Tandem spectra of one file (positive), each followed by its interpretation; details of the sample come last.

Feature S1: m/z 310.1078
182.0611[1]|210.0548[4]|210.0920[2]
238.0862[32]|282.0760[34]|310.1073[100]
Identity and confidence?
Best ion formula, uncertain: C18H16NO4+. RT = 394 s.
Annotated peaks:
  m/z 310.1073 C18H16NO4+ (precursor)
  m/z 282.0760 C16H12NO4+ (C2H4 lost)
  m/z 238.0862 C15H12NO2+ (C3H4O2 lost)
  m/z 210.0920 C14H12NO+ (C4H4O3 lost)
  m/z 210.0548 C13H8NO2+ (C5H8O2 lost)

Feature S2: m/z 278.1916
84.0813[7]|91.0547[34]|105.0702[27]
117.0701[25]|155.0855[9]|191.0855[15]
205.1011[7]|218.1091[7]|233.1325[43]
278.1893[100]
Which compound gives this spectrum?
Composition C20H24N+; not identified further. RT = 396 s.
Annotated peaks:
  m/z 278.1893 C20H24N+ (precursor)
  m/z 233.1325 C18H17+ (C2H7N lost)
  m/z 218.1091 C17H14+•
  m/z 205.1011 C16H13+ (C4H11N lost)
  m/z 191.0855 C15H11+ (C5H13N lost)
  m/z 155.0855 C12H11+ (C8H13N lost)
  m/z 117.0701 C9H9+ (C11H15N lost)
  m/z 105.0702 C8H9+ (C12H15N lost)
  m/z 91.0547 C7H7+ (C13H17N lost)
  m/z 84.0813 C5H10N+ (C15H14 lost)

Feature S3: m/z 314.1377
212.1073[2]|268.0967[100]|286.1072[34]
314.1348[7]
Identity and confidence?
[M+H]+ of C18H19NO4: Coumarin 314, CCOC(=O)c1cc2cc3c4c(c2oc1=O)CCCN4CCC3. Likely class: Coumarins and derivatives. RT = 398 s.
Annotated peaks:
  m/z 286.1072 C16H16NO4+ (C2H4 lost)
  m/z 268.0967 C16H14NO3+ (C2H6O lost)
Candidates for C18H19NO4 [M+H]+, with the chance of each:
  Coumarin 314, CCOC(=O)c1cc2cc3c4c(c2oc1=O)CCCN4CCC3 0.90
  other 0.10

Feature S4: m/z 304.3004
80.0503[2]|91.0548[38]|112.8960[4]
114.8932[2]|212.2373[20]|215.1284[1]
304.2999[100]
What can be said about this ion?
Benzododecinium, CCCCCCCCCCCC[N+](C)(C)Cc1ccccc1 or a close isomer (C21H38N, [M]+). Likely class: Benzene and substituted derivatives. RT = 399 s.
Annotated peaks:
  m/z 304.2999 C21H38N+ (precursor)
  m/z 212.2373 C14H30N+ (C7H8 lost)
  m/z 91.0548 C7H7+
  m/z 80.0503 C5H6N+
Candidates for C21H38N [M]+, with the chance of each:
  Benzododecinium, CCCCCCCCCCCC[N+](C)(C)Cc1ccccc1 0.96
  other 0.04

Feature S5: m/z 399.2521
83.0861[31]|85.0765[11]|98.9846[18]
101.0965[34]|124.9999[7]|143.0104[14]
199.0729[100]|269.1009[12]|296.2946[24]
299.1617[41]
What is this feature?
C18H39O7P, [M+H]+: Tri(butoxyethyl)phosphate or an isomer (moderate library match). C(C)CCOCCOP(=O)(OCCOCCCC)OCCOCCCC. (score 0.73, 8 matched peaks). RT = 405 s.
Annotated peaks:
  m/z 299.1617 C12H28O6P+ (C6H12O lost)
  m/z 199.0729 C6H16O5P+
  m/z 143.0104 C2H8O5P+
  m/z 124.9999 C2H6O4P+
  m/z 101.0965 C6H13O+
  m/z 98.9846 H4O4P+
  m/z 83.0861 C6H11+

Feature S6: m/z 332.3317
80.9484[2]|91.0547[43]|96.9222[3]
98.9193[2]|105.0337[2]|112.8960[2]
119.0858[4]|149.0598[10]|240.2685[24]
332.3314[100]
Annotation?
Composition C23H42N+; not identified further. Likely class: Benzene and substituted derivatives. RT = 405 s.
Annotated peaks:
  m/z 332.3314 C23H42N+ (precursor)
  m/z 240.2685 C16H34N+ (C7H8 lost)
  m/z 119.0858 C9H11+
  m/z 91.0547 C7H7+

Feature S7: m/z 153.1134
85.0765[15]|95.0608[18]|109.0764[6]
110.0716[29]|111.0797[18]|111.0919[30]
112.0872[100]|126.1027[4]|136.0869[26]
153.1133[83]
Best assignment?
Composition C7H13N4+; not identified further. RT = 407 s.
Annotated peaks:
  m/z 153.1133 C7H13N4+ (precursor)
  m/z 136.0869 C7H10N3+ (NH3 lost)
  m/z 126.1027 C6H12N3+ (HCN lost)
  m/z 112.0872 C5H10N3+ (C2H3N lost)
  m/z 111.0919 C6H11N2+ (CH2N2 lost)
  m/z 110.0716 C5H8N3+ (C2H5N lost)
  m/z 109.0764 C6H9N2+ (CH4N2 lost)
  m/z 95.0608 C5H7N2+ (C2H6N2 lost)
  m/z 85.0765 C4H9N2+ (C3H4N2 lost)

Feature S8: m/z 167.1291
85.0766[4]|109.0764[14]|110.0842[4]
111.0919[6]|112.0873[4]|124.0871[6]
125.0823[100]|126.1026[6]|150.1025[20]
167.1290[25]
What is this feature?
Ion C8H15N4+, likely [M+H]+ of C8H14N4; structure open. RT = 408 s.
Annotated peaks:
  m/z 167.1290 C8H15N4+ (precursor)
  m/z 150.1025 C8H12N3+ (NH3 lost)
  m/z 126.1026 C6H12N3+ (C2H3N lost)
  m/z 125.0823 C5H9N4+ (C3H6 lost)
  m/z 124.0871 C6H10N3+ (C2H5N lost)
  m/z 111.0919 C6H11N2+ (C2H4N2 lost)
  m/z 109.0764 C6H9N2+ (C2H6N2 lost)

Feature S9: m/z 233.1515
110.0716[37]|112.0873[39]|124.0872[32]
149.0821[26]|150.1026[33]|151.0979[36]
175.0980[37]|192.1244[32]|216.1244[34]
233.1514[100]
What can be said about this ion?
Composition C11H17N6+; not identified further. This ion alone may not settle the call. RT = 409 s.
Annotated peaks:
  m/z 233.1514 C11H17N6+ (precursor)
  m/z 216.1244 C11H14N5+ (NH3 lost)
  m/z 192.1244 C9H14N5+ (C2H3N lost)
  m/z 175.0980 C9H11N4+ (C2H6N2 lost)
  m/z 151.0979 C7H11N4+ (C4H6N2 lost)
  m/z 150.1026 C8H12N3+ (C3H5N3 lost)
  m/z 149.0821 C7H9N4+ (C4H8N2 lost)
  m/z 124.0872 C6H10N3+ (C5H7N3 lost)
  m/z 112.0873 C5H10N3+ (C6H7N3 lost)
  m/z 110.0716 C5H8N3+ (C6H9N3 lost)

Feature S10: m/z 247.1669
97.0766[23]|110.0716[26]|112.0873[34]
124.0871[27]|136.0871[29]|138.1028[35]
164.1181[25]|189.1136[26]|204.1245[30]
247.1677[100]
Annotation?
Composition C12H19N6+; not identified further. This ion alone may not settle the call. RT = 410 s.
Annotated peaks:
  m/z 247.1677 C12H19N6+ (precursor)
  m/z 204.1245 C10H14N5+ (C2H5N lost)
  m/z 189.1136 C10H13N4+ (C2H6N2 lost)
  m/z 164.1181 C9H14N3+ (C3H5N3 lost)
  m/z 138.1028 C7H12N3+ (C5H7N3 lost)
  m/z 136.0871 C7H10N3+ (C5H9N3 lost)
  m/z 124.0871 C6H10N3+ (C6H9N3 lost)
  m/z 112.0873 C5H10N3+ (C7H9N3 lost)
  m/z 110.0716 C5H8N3+ (C7H11N3 lost)
  m/z 97.0766 C5H9N2+ (C7H10N4 lost)

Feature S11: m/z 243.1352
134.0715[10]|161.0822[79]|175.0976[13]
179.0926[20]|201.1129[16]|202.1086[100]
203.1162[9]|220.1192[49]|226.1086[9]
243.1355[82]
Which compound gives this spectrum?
Composition C12H15N6+; not identified further. This ion alone may not settle the call. RT = 411 s.
Annotated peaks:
  m/z 243.1355 C12H15N6+ (precursor)
  m/z 226.1086 C12H12N5+ (NH3 lost)
  m/z 202.1086 C10H12N5+ (C2H3N lost)
  m/z 201.1129 C11H13N4+ (CH2N2 lost)
  m/z 175.0976 C9H11N4+ (C3H4N2 lost)
  m/z 161.0822 C8H9N4+ (C4H6N2 lost)
  m/z 134.0715 C7H8N3+ (C5H7N3 lost)

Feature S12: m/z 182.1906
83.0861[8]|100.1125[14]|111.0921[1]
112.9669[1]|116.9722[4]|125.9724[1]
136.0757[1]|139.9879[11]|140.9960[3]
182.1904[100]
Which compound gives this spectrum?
Composition C12H24N+; not identified further. RT = 419 s.
Annotated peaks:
  m/z 182.1904 C12H24N+ (precursor)
  m/z 100.1125 C6H14N+ (C6H10 lost)
  m/z 83.0861 C6H11+ (C6H13N lost)

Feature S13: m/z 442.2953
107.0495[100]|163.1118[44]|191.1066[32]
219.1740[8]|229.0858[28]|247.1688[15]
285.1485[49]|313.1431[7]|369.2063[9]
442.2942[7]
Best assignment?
Composition C27H40NO4+; not identified further. Likely class: Benzene and substituted derivatives. RT = 421 s.
Annotated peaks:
  m/z 442.2942 C27H40NO4+ (precursor)
  m/z 369.2063 C23H29O4+ (C4H11N lost)
  m/z 313.1431 C19H21O4+ (C8H19N lost)
  m/z 285.1485 C18H21O3+ (C9H19NO lost)
  m/z 247.1688 C16H23O2+ (C11H17NO2 lost)
  m/z 229.0858 C14H13O3+
  m/z 219.1740 C15H23O+
  m/z 191.1066 C12H15O2+
  m/z 163.1118 C11H15O+
  m/z 107.0495 C7H7O+

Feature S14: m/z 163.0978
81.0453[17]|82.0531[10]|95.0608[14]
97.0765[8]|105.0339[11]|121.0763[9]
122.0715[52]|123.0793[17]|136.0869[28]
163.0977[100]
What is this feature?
Composition C8H11N4+; not identified further. RT = 422 s.
Annotated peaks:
  m/z 163.0977 C8H11N4+ (precursor)
  m/z 136.0869 C7H10N3+ (HCN lost)
  m/z 123.0793 C6H9N3+•
  m/z 122.0715 C6H8N3+ (C2H3N lost)
  m/z 121.0763 C7H9N2+ (CH2N2 lost)
  m/z 97.0765 C5H9N2+ (C3H2N2 lost)
  m/z 95.0608 C5H7N2+ (C3H4N2 lost)
  m/z 81.0453 C4H5N2+ (C4H6N2 lost)

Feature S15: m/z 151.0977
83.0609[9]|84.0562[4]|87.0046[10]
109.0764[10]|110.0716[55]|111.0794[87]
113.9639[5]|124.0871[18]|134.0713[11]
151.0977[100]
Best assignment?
Composition C7H11N4+; not identified further. RT = 423 s.
Annotated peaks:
  m/z 151.0977 C7H11N4+ (precursor)
  m/z 134.0713 C7H8N3+ (NH3 lost)
  m/z 124.0871 C6H10N3+ (HCN lost)
  m/z 110.0716 C5H8N3+ (C2H3N lost)
  m/z 109.0764 C6H9N2+ (CH2N2 lost)
  m/z 84.0562 C3H6N3+ (C4H5N lost)
  m/z 83.0609 C4H7N2+ (C3H4N2 lost)

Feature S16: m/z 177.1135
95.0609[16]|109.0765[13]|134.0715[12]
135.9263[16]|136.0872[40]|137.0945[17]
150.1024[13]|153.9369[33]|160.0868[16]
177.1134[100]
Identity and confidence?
Composition C9H13N4+; not identified further. RT = 423 s.
Annotated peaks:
  m/z 177.1134 C9H13N4+ (precursor)
  m/z 160.0868 C9H10N3+ (NH3 lost)
  m/z 150.1024 C8H12N3+ (HCN lost)
  m/z 137.0945 C7H11N3+•
  m/z 136.0872 C7H10N3+ (C2H3N lost)
  m/z 134.0715 C7H8N3+ (C2H5N lost)
  m/z 109.0765 C6H9N2+ (C3H4N2 lost)
  m/z 95.0609 C5H7N2+ (C4H6N2 lost)

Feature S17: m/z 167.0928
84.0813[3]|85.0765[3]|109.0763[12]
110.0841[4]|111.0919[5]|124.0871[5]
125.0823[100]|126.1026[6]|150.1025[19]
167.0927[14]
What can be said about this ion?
Ion C7H11N4O+, likely [M+H]+ of C7H10N4O; structure open. Likely class: Organonitrogen compounds. RT = 425 s.
Annotated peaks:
  m/z 167.0927 C7H11N4O+ (precursor)
  m/z 125.0823 C5H9N4+ (C2H2O lost)
  m/z 124.0871 C6H10N3+ (HNCO lost)
  m/z 111.0919 C6H11N2+ (CN2O lost)
  m/z 109.0763 C6H9N2+ (CH2N2O lost)
Candidates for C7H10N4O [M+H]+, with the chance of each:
  CC(=O)Nc1nc(C)nc(C)n1 (in silico) 0.06
  CC(=O)Nc1nnc(C)c(C)n1 (in silico) 0.05
  N-[6-(methylamino)pyrimidin-4-yl]acetamide, CNc1cc(NC(C)=O)ncn1 0.04
  other 0.85

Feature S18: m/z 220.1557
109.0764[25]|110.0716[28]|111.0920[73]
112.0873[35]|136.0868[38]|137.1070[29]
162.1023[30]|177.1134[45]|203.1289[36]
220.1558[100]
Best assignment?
Precursor ion composition C11H18N5+; no structure assigned. RT = 430 s.
Annotated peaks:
  m/z 220.1558 C11H18N5+ (precursor)
  m/z 203.1289 C11H15N4+ (NH3 lost)
  m/z 162.1023 C9H12N3+ (C2H6N2 lost)
  m/z 137.1070 C8H13N2+ (C3H5N3 lost)
  m/z 136.0868 C7H10N3+ (C4H8N2 lost)
  m/z 112.0873 C5H10N3+ (C6H8N2 lost)
  m/z 111.0920 C6H11N2+ (C5H7N3 lost)
  m/z 110.0716 C5H8N3+ (C6H10N2 lost)
  m/z 109.0764 C6H9N2+ (C5H9N3 lost)

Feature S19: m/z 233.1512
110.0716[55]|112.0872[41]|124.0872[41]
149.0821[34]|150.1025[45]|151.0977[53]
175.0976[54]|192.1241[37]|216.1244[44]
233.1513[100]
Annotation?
Composition C11H17N6+; not identified further. This ion alone may not settle the call. RT = 431 s.
Annotated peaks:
  m/z 233.1513 C11H17N6+ (precursor)
  m/z 216.1244 C11H14N5+ (NH3 lost)
  m/z 192.1241 C9H14N5+ (C2H3N lost)
  m/z 175.0976 C9H11N4+ (C2H6N2 lost)
  m/z 151.0977 C7H11N4+ (C4H6N2 lost)
  m/z 150.1025 C8H12N3+ (C3H5N3 lost)
  m/z 149.0821 C7H9N4+ (C4H8N2 lost)
  m/z 124.0872 C6H10N3+ (C5H7N3 lost)
  m/z 112.0872 C5H10N3+ (C6H7N3 lost)
  m/z 110.0716 C5H8N3+ (C6H9N3 lost)

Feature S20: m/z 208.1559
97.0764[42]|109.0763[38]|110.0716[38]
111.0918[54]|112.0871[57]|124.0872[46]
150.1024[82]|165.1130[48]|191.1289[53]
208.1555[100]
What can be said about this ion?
Composition C10H18N5+; not identified further. RT = 432 s.
Annotated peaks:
  m/z 208.1555 C10H18N5+ (precursor)
  m/z 191.1289 C10H15N4+ (NH3 lost)
  m/z 165.1130 C8H13N4+ (C2H5N lost)
  m/z 150.1024 C8H12N3+ (C2H6N2 lost)
  m/z 124.0872 C6H10N3+ (C4H8N2 lost)
  m/z 112.0871 C5H10N3+ (C5H8N2 lost)
  m/z 111.0918 C6H11N2+ (C4H7N3 lost)
  m/z 110.0716 C5H8N3+ (C5H10N2 lost)
  m/z 109.0763 C6H9N2+ (C4H9N3 lost)
  m/z 97.0764 C5H9N2+ (C5H9N3 lost)

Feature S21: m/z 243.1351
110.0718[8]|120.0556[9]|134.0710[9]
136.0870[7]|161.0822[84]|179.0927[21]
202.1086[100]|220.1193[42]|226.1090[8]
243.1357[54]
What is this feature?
Composition C12H15N6+; not identified further. This ion alone may not settle the call. RT = 432 s.
Annotated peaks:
  m/z 243.1357 C12H15N6+ (precursor)
  m/z 226.1090 C12H12N5+ (NH3 lost)
  m/z 202.1086 C10H12N5+ (C2H3N lost)
  m/z 161.0822 C8H9N4+ (C4H6N2 lost)
  m/z 136.0870 C7H10N3+ (C5H5N3 lost)
  m/z 134.0710 C7H8N3+ (C5H7N3 lost)
  m/z 120.0556 C6H6N3+ (C6H9N3 lost)
  m/z 110.0718 C5H8N3+ (C7H7N3 lost)

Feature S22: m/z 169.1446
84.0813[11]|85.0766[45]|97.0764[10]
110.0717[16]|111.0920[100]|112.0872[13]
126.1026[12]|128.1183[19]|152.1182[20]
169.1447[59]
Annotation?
Composition C8H17N4+; not identified further. RT = 432 s.
Annotated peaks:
  m/z 169.1447 C8H17N4+ (precursor)
  m/z 152.1182 C8H14N3+ (NH3 lost)
  m/z 128.1183 C6H14N3+ (C2H3N lost)
  m/z 126.1026 C6H12N3+ (C2H5N lost)
  m/z 112.0872 C5H10N3+ (C3H7N lost)
  m/z 111.0920 C6H11N2+ (C2H6N2 lost)
  m/z 110.0717 C5H8N3+ (C3H9N lost)
  m/z 97.0764 C5H9N2+ (C3H8N2 lost)
  m/z 85.0766 C4H9N2+ (C4H8N2 lost)
  m/z 84.0813 C5H10N+ (C3H7N3 lost)

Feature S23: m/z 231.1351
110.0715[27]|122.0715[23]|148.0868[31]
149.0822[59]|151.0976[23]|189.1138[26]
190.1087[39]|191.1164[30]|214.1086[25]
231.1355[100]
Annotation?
Composition C11H15N6+; not identified further. This ion alone may not settle the call. RT = 433 s.
Annotated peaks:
  m/z 231.1355 C11H15N6+ (precursor)
  m/z 214.1086 C11H12N5+ (NH3 lost)
  m/z 191.1164 C9H13N5+•
  m/z 190.1087 C9H12N5+ (C2H3N lost)
  m/z 189.1138 C10H13N4+ (CH2N2 lost)
  m/z 151.0976 C7H11N4+ (C4H4N2 lost)
  m/z 149.0822 C7H9N4+ (C4H6N2 lost)
  m/z 148.0868 C8H10N3+ (C3H5N3 lost)
  m/z 122.0715 C6H8N3+ (C5H7N3 lost)
  m/z 110.0715 C5H8N3+ (C6H7N3 lost)

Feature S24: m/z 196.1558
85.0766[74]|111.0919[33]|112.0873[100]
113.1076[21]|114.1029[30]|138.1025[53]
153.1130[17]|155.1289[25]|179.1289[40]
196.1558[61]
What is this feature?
Composition C9H18N5+; not identified further. RT = 433 s.
Annotated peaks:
  m/z 196.1558 C9H18N5+ (precursor)
  m/z 179.1289 C9H15N4+ (NH3 lost)
  m/z 155.1289 C7H15N4+ (C2H3N lost)
  m/z 153.1130 C7H13N4+ (C2H5N lost)
  m/z 138.1025 C7H12N3+ (C2H6N2 lost)
  m/z 114.1029 C5H12N3+ (C4H6N2 lost)
  m/z 113.1076 C6H13N2+ (C3H5N3 lost)
  m/z 112.0873 C5H10N3+ (C4H8N2 lost)
  m/z 111.0919 C6H11N2+ (C3H7N3 lost)
  m/z 85.0766 C4H9N2+ (C5H9N3 lost)

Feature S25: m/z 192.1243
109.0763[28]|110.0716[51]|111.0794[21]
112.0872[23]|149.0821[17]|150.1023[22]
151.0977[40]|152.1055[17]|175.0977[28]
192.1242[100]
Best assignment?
Composition C9H14N5+; not identified further. Co-elutes with S19, which gives this ion as a fragment: possibly formed in the source. RT = 433 s.
Annotated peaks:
  m/z 192.1242 C9H14N5+ (precursor)
  m/z 175.0977 C9H11N4+ (NH3 lost)
  m/z 152.1055 C7H12N4+•
  m/z 151.0977 C7H11N4+ (C2H3N lost)
  m/z 150.1023 C8H12N3+ (CH2N2 lost)
  m/z 149.0821 C7H9N4+ (C2H5N lost)
  m/z 112.0872 C5H10N3+ (C4H4N2 lost)
  m/z 110.0716 C5H8N3+ (C4H6N2 lost)
  m/z 109.0763 C6H9N2+ (C3H5N3 lost)

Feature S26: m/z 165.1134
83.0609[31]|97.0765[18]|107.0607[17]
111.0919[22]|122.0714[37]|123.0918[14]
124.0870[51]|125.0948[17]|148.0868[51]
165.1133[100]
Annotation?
Composition C8H13N4+; not identified further. May be an in-source fragment of S20. RT = 433 s.
Annotated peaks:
  m/z 165.1133 C8H13N4+ (precursor)
  m/z 148.0868 C8H10N3+ (NH3 lost)
  m/z 124.0870 C6H10N3+ (C2H3N lost)
  m/z 123.0918 C7H11N2+ (CH2N2 lost)
  m/z 122.0714 C6H8N3+ (C2H5N lost)
  m/z 111.0919 C6H11N2+ (C2H2N2 lost)
  m/z 107.0607 C6H7N2+ (C2H6N2 lost)
  m/z 97.0765 C5H9N2+ (C3H4N2 lost)
  m/z 83.0609 C4H7N2+ (C4H6N2 lost)

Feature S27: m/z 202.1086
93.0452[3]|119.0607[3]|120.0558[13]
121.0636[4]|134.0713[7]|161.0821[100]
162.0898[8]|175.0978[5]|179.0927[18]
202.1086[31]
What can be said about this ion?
Composition C10H12N5+; not identified further. RT = 436 s.
Annotated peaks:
  m/z 202.1086 C10H12N5+ (precursor)
  m/z 175.0978 C9H11N4+ (HCN lost)
  m/z 161.0821 C8H9N4+ (C2H3N lost)
  m/z 134.0713 C7H8N3+ (C3H4N2 lost)
  m/z 120.0558 C6H6N3+ (C4H6N2 lost)

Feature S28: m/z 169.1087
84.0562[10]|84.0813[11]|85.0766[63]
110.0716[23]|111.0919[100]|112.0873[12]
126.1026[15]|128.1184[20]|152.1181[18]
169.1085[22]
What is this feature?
Composition C7H13N4O+; not identified further. RT = 436 s.
Annotated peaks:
  m/z 169.1085 C7H13N4O+ (precursor)
  m/z 126.1026 C6H12N3+ (HNCO lost)
  m/z 112.0873 C5H10N3+ (C2H3NO lost)
  m/z 111.0919 C6H11N2+ (CH2N2O lost)
  m/z 110.0716 C5H8N3+ (C2H5NO lost)
  m/z 85.0766 C4H9N2+ (C3H4N2O lost)
  m/z 84.0813 C5H10N+ (C2H3N3O lost)
  m/z 84.0562 C3H6N3+ (C4H7NO lost)

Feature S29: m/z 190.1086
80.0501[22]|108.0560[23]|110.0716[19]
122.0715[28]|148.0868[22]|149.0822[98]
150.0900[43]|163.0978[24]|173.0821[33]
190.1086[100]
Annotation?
Composition C9H12N5+; not identified further. RT = 438 s.
Annotated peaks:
  m/z 190.1086 C9H12N5+ (precursor)
  m/z 173.0821 C9H9N4+ (NH3 lost)
  m/z 163.0978 C8H11N4+ (HCN lost)
  m/z 150.0900 C7H10N4+•
  m/z 149.0822 C7H9N4+ (C2H3N lost)
  m/z 148.0868 C8H10N3+ (CH2N2 lost)
  m/z 122.0715 C6H8N3+ (C3H4N2 lost)
  m/z 110.0716 C5H8N3+ (C4H4N2 lost)
  m/z 108.0560 C5H6N3+ (C4H6N2 lost)
  m/z 80.0501 C5H6N+ (C4H6N4 lost)

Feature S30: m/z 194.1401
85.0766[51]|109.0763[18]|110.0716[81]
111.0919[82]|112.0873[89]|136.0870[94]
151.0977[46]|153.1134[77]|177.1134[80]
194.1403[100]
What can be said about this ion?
Composition C9H16N5+; not identified further. RT = 439 s.
Annotated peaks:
  m/z 194.1403 C9H16N5+ (precursor)
  m/z 153.1134 C7H13N4+ (C2H3N lost)
  m/z 151.0977 C7H11N4+ (C2H5N lost)
  m/z 136.0870 C7H10N3+ (C2H6N2 lost)
  m/z 112.0873 C5H10N3+ (C4H6N2 lost)
  m/z 111.0919 C6H11N2+ (C3H5N3 lost)
  m/z 110.0716 C5H8N3+ (C4H8N2 lost)
  m/z 109.0763 C6H9N2+ (C3H7N3 lost)
  m/z 85.0766 C4H9N2+ (C5H7N3 lost)

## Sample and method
Acquired on: Q Exactive
Preparation in this study: PPL solid-phase extracts of seawater, native spray infusion with iron addition, Q Exactive mass spectrometer.
Method: native spray with iron addition, Q Exactive
Run type: pooled QC
Study: CCE 2017 Functional Metabolomics (Native Spray - Iron Addition)
Keywords: DOM, Ocean, Siderophores
